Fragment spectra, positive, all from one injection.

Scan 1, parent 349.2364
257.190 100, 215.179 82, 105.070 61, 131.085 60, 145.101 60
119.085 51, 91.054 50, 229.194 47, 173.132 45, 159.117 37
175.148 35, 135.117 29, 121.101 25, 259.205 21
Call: Ion formula C21H33O4+; adduct and structure open. It comes off at 11.6 min.
Peak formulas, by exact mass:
  91.054 C7H7+
  105.070 C8H9+
  119.085 C9H11+
  121.101 C9H13+
  131.085 C10H11+
  135.117 C10H15+
  145.101 C11H13+
  159.117 C12H15+
  173.132 C13H17+
  175.148 C13H19+
  215.179 C16H23+
  229.194 C17H25+
  257.190 C18H25O+ loss of C3H8O3
  259.205 C18H27O+ loss of C3H6O3

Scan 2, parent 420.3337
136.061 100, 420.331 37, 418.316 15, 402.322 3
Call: Ion formula C23H42N5O2+; adduct and structure open. Another ion of the same compound would help confirm this. It comes off at 14.9 min.
Peak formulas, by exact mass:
  136.061 C5H6N5+
  420.331 precursor

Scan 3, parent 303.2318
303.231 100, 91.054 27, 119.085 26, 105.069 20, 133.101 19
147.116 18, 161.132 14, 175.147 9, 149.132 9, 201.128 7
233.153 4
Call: Ion formula C20H31O2+; adduct and structure open. It comes off at 15.1 min.
Peak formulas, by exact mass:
  91.054 C7H7+
  105.069 C8H9+
  119.085 C9H11+
  133.101 C10H13+
  147.116 C11H15+
  149.132 C11H17+
  161.132 C12H17+
  175.147 C13H19+
  201.128 C14H17O+
  233.153 C15H21O2+ loss of C5H10
  303.231 precursor

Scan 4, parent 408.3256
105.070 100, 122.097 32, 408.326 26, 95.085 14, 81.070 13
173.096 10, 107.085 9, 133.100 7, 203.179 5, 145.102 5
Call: Ion C28H42NO+, likely [M+H]+ of C28H41NO; structure open. Likely class: Fatty Acyls. It comes off at 17.1 min.
Peak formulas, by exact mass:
  81.070 C6H9+
  95.085 C7H11+
  105.070 C8H9+
  107.085 C8H11+
  122.097 C8H12N+
  133.100 C10H13+
  145.102 C11H13+
  173.096 C12H13O+
  203.179 C15H23+
  408.326 precursor

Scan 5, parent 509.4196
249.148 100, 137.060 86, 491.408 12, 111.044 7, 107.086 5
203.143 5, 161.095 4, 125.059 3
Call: Best ion formula, uncertain: C31H57O5+. It comes off at 20.3 min.
Peak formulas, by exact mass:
  107.086 C8H11+
  111.044 C6H7O2+
  137.060 C8H9O2+
  161.095 C11H13O+
  203.143 C14H19O+
  249.148 C15H21O3+
  491.408 C31H55O4+ loss of H2O

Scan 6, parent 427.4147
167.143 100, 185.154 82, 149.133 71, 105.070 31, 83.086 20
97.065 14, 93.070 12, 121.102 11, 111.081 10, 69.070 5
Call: Ion C27H55O3+, likely [M+H]+ of C27H54O3; structure open. Likely class: Fatty Acyls. It comes off at 21.0 min.
Peak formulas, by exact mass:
  69.070 C5H9+
  83.086 C6H11+
  93.070 C7H9+
  97.065 C6H9O+
  105.070 C8H9+
  111.081 C7H11O+
  121.102 C9H13+
  149.133 C11H17+
  167.143 C11H19O+
  185.154 C11H21O2+

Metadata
Organism: Orbicella faveolata
Acquired on: impact II
Preparation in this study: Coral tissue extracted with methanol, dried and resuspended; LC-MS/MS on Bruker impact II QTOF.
Setting: ECA
Time: Fall
Material: coral tissue extract
Treatment: amoxicillin and epoxy
Health: SCTLD present
Dataset: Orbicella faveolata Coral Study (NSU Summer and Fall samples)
